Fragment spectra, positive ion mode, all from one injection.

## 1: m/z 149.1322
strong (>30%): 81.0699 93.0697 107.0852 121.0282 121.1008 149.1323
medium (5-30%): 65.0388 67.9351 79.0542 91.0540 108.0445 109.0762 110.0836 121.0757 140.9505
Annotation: Composition C11H17+; not identified further. Retention time: 7.9 min.
Annotated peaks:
- 149.1323: C11H17+ precursor
- 121.1008: C9H13+
- 107.0852: C8H11+
- 93.0697: C7H9+
- 91.0540: C7H7+
- 81.0699: C6H9+
- 79.0542: C6H7+
- 65.0388: C5H5+

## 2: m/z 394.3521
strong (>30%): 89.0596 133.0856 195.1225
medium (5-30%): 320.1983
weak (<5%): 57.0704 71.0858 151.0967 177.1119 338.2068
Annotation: Ion C21H48NO5+, likely [M+NH4]+ of C21H44O5; structure open. Class: Organooxygen compounds. Retention time: 7.4 min.
Annotated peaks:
- 195.1225: C8H19O5+
- 151.0967: C6H15O4+
Possible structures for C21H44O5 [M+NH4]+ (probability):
- 2-[2-[2-(2-tridecoxyethoxy)ethoxy]ethoxy]ethanol, CCCCCCCCCCCCCOCCOCCOCCOCCO 0.13
- 2-[2-[2-(2-tridecan-7-yloxyethoxy)ethoxy]ethoxy]ethanol, CCCCCCC(CCCCCC)OCCOCCOCCOCCO 0.06
- CCCCCCCCCCCC(C)OCCOCCOCCOCCO (in silico) 0.04
- not listed 0.77

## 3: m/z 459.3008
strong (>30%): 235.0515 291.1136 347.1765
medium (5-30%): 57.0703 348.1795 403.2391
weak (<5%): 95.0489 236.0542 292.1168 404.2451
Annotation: Ion C28H44O3P+, likely [M+H]+ of C28H43O3P; structure open. Class: Benzene and substituted derivatives. Retention time: 9.1 min.
Annotated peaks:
- 403.2391: C24H36O3P+
- 347.1765: C20H28O3P+
- 291.1136: C16H20O3P+
- 235.0515: C12H12O3P+
- 57.0703: C4H9+
Possible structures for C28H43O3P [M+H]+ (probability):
- bis(2,4-ditert-butylphenyl) hydrogen phosphite, CC(C)(C)c1ccc(OP(O)Oc2ccc(C(C)(C)C)cc2C(C)(C)C)c(C(C)(C)C)c1 0.49
- bis(3,5-ditert-butylphenyl) hydrogen phosphite, CC(C)(C)c1cc(OP(O)Oc2cc(C(C)(C)C)cc(C(C)(C)C)c2)cc(C(C)(C)C)c1 0.03
- bis(3,4-ditert-butylphenyl) hydrogen phosphite, CC(C)(C)c1ccc(OP(O)Oc2ccc(C(C)(C)C)c(C(C)(C)C)c2)cc1C(C)(C)C 0.03
- not listed 0.45

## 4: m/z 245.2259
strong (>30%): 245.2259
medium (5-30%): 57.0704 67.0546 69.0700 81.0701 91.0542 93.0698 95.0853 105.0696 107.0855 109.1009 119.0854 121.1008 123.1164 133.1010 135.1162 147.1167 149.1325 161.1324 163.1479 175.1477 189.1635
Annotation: Composition C18H29+; not identified further. Retention time: 7.9 min.
Annotated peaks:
- 245.2259: C18H29+ precursor
- 189.1635: C14H21+
- 175.1477: C13H19+
- 163.1479: C12H19+
- 161.1324: C12H17+
- 149.1325: C11H17+
- 147.1167: C11H15+
- 135.1162: C10H15+
- 133.1010: C10H13+
- 123.1164: C9H15+
- 121.1008: C9H13+
- 119.0854: C9H11+
- 109.1009: C8H13+
- 107.0855: C8H11+
- 105.0696: C8H9+
- 95.0853: C7H11+
- 93.0698: C7H9+
- 91.0542: C7H7+
- 81.0701: C6H9+
- 69.0700: C5H9+
- 67.0546: C5H7+
- 57.0704: C4H9+

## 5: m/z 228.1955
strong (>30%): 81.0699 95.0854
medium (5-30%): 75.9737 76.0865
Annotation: Composition C13H26NO2+; not identified further. Retention time: 8.2 min.
Annotated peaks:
- 95.0854: C7H11+
- 81.0699: C6H9+

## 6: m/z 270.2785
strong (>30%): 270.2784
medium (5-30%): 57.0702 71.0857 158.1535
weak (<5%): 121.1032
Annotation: Ion C17H36NO+, likely [M+H]+ of C17H35NO; structure open. Retention time: 7.8 min.
Annotated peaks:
- 270.2784: C17H36NO+ precursor
- 158.1535: C9H20NO+
- 71.0857: C5H11+
- 57.0702: C4H9+
Possible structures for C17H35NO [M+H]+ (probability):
- N,N-bis(2-ethylhexyl)formamide, CCCCC(CC)CN(C=O)CC(CC)CCCC 0.28
- N,N-dioctylformamide, CCCCCCCCN(C=O)CCCCCCCC 0.06
- N-octylnonanamide, CCCCCCCCNC(=O)CCCCCCCC 0.04
- not listed 0.62

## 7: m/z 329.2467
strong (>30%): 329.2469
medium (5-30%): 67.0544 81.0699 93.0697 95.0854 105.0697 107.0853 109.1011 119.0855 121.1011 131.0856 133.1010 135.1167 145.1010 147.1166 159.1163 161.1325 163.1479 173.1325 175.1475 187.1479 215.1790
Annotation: Composition C22H33O2+; not identified further. Class: Fatty Acyls. Retention time: 7.7 min.
Annotated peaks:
- 329.2469: C22H33O2+ precursor
- 215.1790: C16H23+
- 187.1479: C14H19+
- 175.1475: C13H19+
- 173.1325: C13H17+
- 163.1479: C12H19+
- 161.1325: C12H17+
- 159.1163: C12H15+
- 147.1166: C11H15+
- 145.1010: C11H13+
- 135.1167: C10H15+
- 133.1010: C10H13+
- 131.0856: C10H11+
- 121.1011: C9H13+
- 119.0855: C9H11+
- 109.1011: C8H13+
- 107.0853: C8H11+
- 105.0697: C8H9+
- 95.0854: C7H11+
- 93.0697: C7H9+
- 81.0699: C6H9+
- 67.0544: C5H7+

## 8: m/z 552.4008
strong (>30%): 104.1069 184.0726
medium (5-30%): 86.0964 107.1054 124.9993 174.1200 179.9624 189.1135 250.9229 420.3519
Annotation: Level 3: LPC 20:0 | C28H58NO7P | [M+H]+. Branching and the place of the chain on the backbone are not determined. Retention time: 7.5 min.
Annotated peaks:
- 184.0726: C5H15NO4P+
- 124.9993: C2H6O4P+
- 104.1069: C5H14NO+
- 86.0964: C5H12N+

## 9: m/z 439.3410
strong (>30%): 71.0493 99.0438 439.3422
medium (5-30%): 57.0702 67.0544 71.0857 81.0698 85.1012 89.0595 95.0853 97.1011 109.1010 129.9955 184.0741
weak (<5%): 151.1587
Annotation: Composition C26H47O5+; not identified further. Retention time: 7.6 min.
Annotated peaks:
- 439.3422: C26H47O5+ precursor
- 109.1010: C8H13+
- 99.0438: C5H7O2+
- 97.1011: C7H13+
- 95.0853: C7H11+
- 85.1012: C6H13+
- 81.0698: C6H9+
- 71.0857: C5H11+
- 71.0493: C4H7O+
- 67.0544: C5H7+
- 57.0702: C4H9+

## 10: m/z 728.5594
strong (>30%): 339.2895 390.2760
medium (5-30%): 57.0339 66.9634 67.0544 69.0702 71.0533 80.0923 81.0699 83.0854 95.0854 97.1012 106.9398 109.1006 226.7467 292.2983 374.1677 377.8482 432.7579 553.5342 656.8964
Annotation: Composition C41H79NO7P+; not identified further. Class: Glycerophospholipids. Retention time: 8.9 min.
Annotated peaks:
- 553.5342: C39H69O+
- 390.2760: C20H41NO4P+
- 339.2895: C21H39O3+
- 109.1006: C8H13+
- 97.1012: C7H13+
- 95.0854: C7H11+
- 83.0854: C6H11+
- 81.0699: C6H9+
- 69.0702: C5H9+
- 67.0544: C5H7+
- 57.0339: C3H5O+

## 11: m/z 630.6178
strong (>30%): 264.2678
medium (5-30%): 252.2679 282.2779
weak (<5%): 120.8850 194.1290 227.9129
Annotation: Fragments are those of a ceramide. Mass fits Cer 18:1;O2/24:1, C42H81NO3, as [M+H-H2O]+. Retention time: 10.9 min.
Annotated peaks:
- 282.2779: C18H36NO+
- 264.2678: C18H34N+
- 252.2679: C17H34N+

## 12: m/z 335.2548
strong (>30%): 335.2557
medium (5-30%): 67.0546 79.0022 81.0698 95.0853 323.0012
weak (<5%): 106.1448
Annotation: Composition C19H36NaO3+; not identified further. Another ion of the same compound would help confirm this. Retention time: 7.5 min.
Annotated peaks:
- 335.2557: C19H36NaO3+ precursor
- 95.0853: C7H11+
- 81.0698: C6H9+
- 67.0546: C5H7+

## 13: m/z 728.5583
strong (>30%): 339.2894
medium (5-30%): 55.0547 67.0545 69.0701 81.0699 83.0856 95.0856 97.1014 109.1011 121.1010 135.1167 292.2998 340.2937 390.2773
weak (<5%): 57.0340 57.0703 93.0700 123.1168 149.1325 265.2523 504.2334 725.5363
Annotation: Composition C41H79NO7P+; not identified further. Class: Glycerophospholipids. Retention time: 9.4 min.
Annotated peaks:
- 339.2894: C21H39O3+
- 292.2998: C20H38N+
- 135.1167: C10H15+
- 121.1010: C9H13+
- 109.1011: C8H13+
- 97.1014: C7H13+
- 95.0856: C7H11+
- 83.0856: C6H11+
- 81.0699: C6H9+
- 69.0701: C5H9+
- 67.0545: C5H7+
- 57.0703: C4H9+
- 57.0340: C3H5O+
- 55.0547: C4H7+

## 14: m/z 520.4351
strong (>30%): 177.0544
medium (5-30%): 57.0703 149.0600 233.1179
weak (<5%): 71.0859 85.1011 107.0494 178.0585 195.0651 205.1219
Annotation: Ion C32H58NO4+, likely [M+NH4]+ of C32H54O4; structure open. Retention time: 10.0 min.
Annotated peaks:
- 195.0651: C10H11O4+
- 177.0544: C10H9O3+
- 149.0600: C9H9O2+
- 85.1011: C6H13+
- 57.0703: C4H9+

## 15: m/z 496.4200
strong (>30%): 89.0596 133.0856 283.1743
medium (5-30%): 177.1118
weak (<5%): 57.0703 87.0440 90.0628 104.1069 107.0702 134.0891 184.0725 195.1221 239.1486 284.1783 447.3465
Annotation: Ion C26H58NO7+, likely [M+NH4]+ of C26H54O7; structure open. Class: Organooxygen compounds. Retention time: 7.8 min.
Annotated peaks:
- 283.1743: C12H27O7+
Possible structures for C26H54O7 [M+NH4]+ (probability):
- 3,6,9,12,15,18-Hexaoxadotriacontan-1-ol, CCCCCCCCCCCCCCOCCOCCOCCOCCOCCOCCO 0.30
- CCCCCCCCCCCCC(C)OCCOCCOCCOCCOCCOCCO (in silico) 0.07
- not listed 0.63

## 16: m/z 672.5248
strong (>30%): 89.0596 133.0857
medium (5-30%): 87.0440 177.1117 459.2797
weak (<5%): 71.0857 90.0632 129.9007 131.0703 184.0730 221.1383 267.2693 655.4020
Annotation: Ion C34H74NO11+, likely [M+NH4]+ of C34H70O11; structure open. Class: Organooxygen compounds. Retention time: 7.7 min.
Annotated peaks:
- 459.2797: C20H43O11+
- 177.1117: C8H17O4+
- 133.0857: C6H13O3+
- 89.0596: C4H9O2+
- 87.0440: C4H7O2+
Possible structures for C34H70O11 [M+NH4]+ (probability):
- CCCCCCCCCCCCCCOCCOCCOCCOCCOCCOCCOCCOCCOCCOCCO 0.28
- CCCCCCCCCCCCC(C)OCCOCCOCCOCCOCCOCCOCCOCCOCCOCCO (in silico) 0.05
- not listed 0.67

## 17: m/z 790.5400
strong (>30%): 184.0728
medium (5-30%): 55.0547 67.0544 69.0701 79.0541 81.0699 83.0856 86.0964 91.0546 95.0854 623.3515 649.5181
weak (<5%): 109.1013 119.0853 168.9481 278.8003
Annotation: Composition C45H77NO8P+; not identified further. Class: Glycerophospholipids. Retention time: 8.7 min.
Annotated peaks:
- 649.5181: C43H69O4+
- 184.0728: C5H15NO4P+
- 119.0853: C9H11+
- 109.1013: C8H13+
- 95.0854: C7H11+
- 91.0546: C7H7+
- 86.0964: C5H12N+
- 83.0856: C6H11+
- 81.0699: C6H9+
- 79.0541: C6H7+
- 69.0701: C5H9+
- 67.0544: C5H7+
- 55.0547: C4H7+

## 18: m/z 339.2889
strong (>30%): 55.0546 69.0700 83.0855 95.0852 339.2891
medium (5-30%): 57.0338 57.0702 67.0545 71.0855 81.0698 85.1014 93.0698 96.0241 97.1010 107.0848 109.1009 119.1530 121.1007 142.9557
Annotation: Ion C21H39O3+, likely [M+H-H2O]+ of C21H40O4; structure open. Class: Glycerolipids. Retention time: 7.8 min.
Annotated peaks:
- 339.2891: C21H39O3+ precursor
- 121.1007: C9H13+
- 109.1009: C8H13+
- 107.0848: C8H11+
- 97.1010: C7H13+
- 95.0852: C7H11+
- 93.0698: C7H9+
- 85.1014: C6H13+
- 83.0855: C6H11+
- 81.0698: C6H9+
- 71.0855: C5H11+
- 69.0700: C5H9+
- 67.0545: C5H7+
- 57.0702: C4H9+
- 57.0338: C3H5O+
- 55.0546: C4H7+

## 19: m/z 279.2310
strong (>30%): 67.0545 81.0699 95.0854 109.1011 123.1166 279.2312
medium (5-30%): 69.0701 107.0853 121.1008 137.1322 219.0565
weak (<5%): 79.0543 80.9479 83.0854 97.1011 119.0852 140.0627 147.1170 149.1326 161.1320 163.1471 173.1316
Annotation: Composition C18H31O2+; not identified further. Class: Fatty Acyls. Retention time: 7.5 min.
Annotated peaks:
- 279.2312: C18H31O2+ precursor
- 137.1322: C10H17+
- 123.1166: C9H15+
- 121.1008: C9H13+
- 109.1011: C8H13+
- 107.0853: C8H11+
- 95.0854: C7H11+
- 81.0699: C6H9+
- 69.0701: C5H9+
- 67.0545: C5H7+

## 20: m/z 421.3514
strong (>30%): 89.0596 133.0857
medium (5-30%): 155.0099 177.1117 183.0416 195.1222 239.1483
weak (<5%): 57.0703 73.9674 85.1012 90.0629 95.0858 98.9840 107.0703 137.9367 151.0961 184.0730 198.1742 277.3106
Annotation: Ion C23H49O6+, likely [M+H]+ of C23H48O6; structure open. Class: Organooxygen compounds. Retention time: 7.4 min.
Annotated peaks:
- 239.1483: C10H23O6+
- 195.1222: C8H19O5+
Possible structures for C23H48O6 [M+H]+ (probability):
- 2-[2-[2-[2-(2-tridecoxyethoxy)ethoxy]ethoxy]ethoxy]ethanol, CCCCCCCCCCCCCOCCOCCOCCOCCOCCO 0.12
- CCCCCCCCCCCC(C)OCCOCCOCCOCCOCCO (in silico) 0.03
- not listed 0.85

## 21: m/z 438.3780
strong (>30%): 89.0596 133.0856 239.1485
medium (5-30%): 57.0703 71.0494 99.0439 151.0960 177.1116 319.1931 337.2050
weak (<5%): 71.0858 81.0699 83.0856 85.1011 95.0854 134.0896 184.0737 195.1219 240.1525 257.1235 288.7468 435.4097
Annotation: Ion C23H52NO6+, likely [M+NH4]+ of C23H48O6; structure open. Class: Organooxygen compounds. Retention time: 7.4 min.
Annotated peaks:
- 239.1485: C10H23O6+
- 151.0960: C6H15O4+
- 99.0439: C5H7O2+
- 85.1011: C6H13+
- 71.0858: C5H11+
- 71.0494: C4H7O+
- 57.0703: C4H9+
Possible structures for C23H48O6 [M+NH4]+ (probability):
- 2-[2-[2-[2-(2-tridecoxyethoxy)ethoxy]ethoxy]ethoxy]ethanol, CCCCCCCCCCCCCOCCOCCOCCOCCOCCO 0.14
- CCCCCCCCCCCC(C)OCCOCCOCCOCCOCCO (in silico) 0.09
- CCCCCCCC(CCCCC)OCCOCCOCCOCCOCCO 0.03
- not listed 0.74

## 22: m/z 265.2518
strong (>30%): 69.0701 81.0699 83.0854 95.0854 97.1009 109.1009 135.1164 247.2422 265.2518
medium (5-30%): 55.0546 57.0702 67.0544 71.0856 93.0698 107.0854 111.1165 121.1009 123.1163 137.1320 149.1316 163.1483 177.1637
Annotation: [M+H-H2O]+ of FA 18:1, C18H34O2; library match, given at the level the spectrum supports. Double-bond position and branching are not determined. Belongs to fatty acid. Retention time: 8.4 min.
Annotated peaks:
- 265.2518: C18H33O+ precursor
- 247.2422: C18H31+
- 177.1637: C13H21+
- 163.1483: C12H19+
- 149.1316: C11H17+
- 137.1320: C10H17+
- 135.1164: C10H15+
- 123.1163: C9H15+
- 121.1009: C9H13+
- 111.1165: C8H15+
- 109.1009: C8H13+
- 107.0854: C8H11+
- 97.1009: C7H13+
- 95.0854: C7H11+
- 93.0698: C7H9+
- 83.0854: C6H11+
- 81.0699: C6H9+
- 71.0856: C5H11+
- 69.0701: C5H9+
- 67.0544: C5H7+
- 57.0702: C4H9+
- 55.0546: C4H7+

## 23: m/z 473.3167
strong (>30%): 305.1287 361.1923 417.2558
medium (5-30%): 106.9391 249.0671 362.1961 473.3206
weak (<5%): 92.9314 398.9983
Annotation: Ion C29H46O3P+, likely [M+H]+ of C29H45O3P; structure open. Class: Benzene and substituted derivatives. Retention time: 9.1 min.
Annotated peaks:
- 473.3206: C29H46O3P+ precursor
- 417.2558: C25H38O3P+
- 361.1923: C21H30O3P+
- 305.1287: C17H22O3P+
- 249.0671: C13H14O3P+
Possible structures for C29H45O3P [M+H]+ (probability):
- CC(C)(C)c1ccc(OP(C)(=O)Oc2ccc(C(C)(C)C)cc2C(C)(C)C)c(C(C)(C)C)c1 0.25
- bis(2,4-ditert-butylphenyl) methyl phosphite, COP(Oc1ccc(C(C)(C)C)cc1C(C)(C)C)Oc1ccc(C(C)(C)C)cc1C(C)(C)C 0.14
- Cc1cc(C(C)(C)C)c(OP(O)Oc2ccc(C(C)(C)C)cc2C(C)(C)C)c(C(C)(C)C)c1 0.11
- not listed 0.50

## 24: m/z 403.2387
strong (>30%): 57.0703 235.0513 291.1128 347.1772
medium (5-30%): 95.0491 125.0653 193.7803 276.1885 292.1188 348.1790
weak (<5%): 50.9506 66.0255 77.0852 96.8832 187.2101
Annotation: Ion C24H36O3P+, likely [M+H]+ of C24H35O3P; structure open. Class: Benzene and substituted derivatives. Retention time: 9.1 min.
Annotated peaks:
- 347.1772: C20H28O3P+
- 235.0513: C12H12O3P+
- 57.0703: C4H9+
Possible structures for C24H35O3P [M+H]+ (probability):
- CC(C)(C)c1ccc(OP(O)Oc2ccc(C(C)(C)C)cc2C(C)(C)C)cc1 0.12
- CC(C)(C)c1ccc(OP(O)Oc2ccccc2C(C)(C)C)c(C(C)(C)C)c1 0.09
- CCCCOP(Oc1ccc(C(C)(C)C)cc1)Oc1ccc(C(C)(C)C)cc1 (in silico) 0.04
- not listed 0.75

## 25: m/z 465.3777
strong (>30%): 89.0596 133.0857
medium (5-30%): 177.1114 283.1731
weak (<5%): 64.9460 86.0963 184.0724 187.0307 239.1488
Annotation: Ion C25H53O7+, likely [M+H]+ of C25H52O7; structure open. Class: Organooxygen compounds. Retention time: 7.4 min.
Possible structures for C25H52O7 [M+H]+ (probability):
- CCCCCCCCCCCCCOCCOCCOCCOCCOCCOCCO 0.18
- CCCCCCCCCCCC(C)OCCOCCOCCOCCOCCOCCO (in silico) 0.09
- not listed 0.73

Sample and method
Species: Mus musculus
Acquired on: Q Exactive
Preparation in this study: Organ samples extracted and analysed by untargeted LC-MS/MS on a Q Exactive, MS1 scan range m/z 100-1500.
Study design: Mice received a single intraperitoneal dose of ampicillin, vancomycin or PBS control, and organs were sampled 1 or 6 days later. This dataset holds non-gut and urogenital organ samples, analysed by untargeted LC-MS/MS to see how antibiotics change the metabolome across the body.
Sample: sex: female
Study: ABX 3D Mouse Plates 22-28
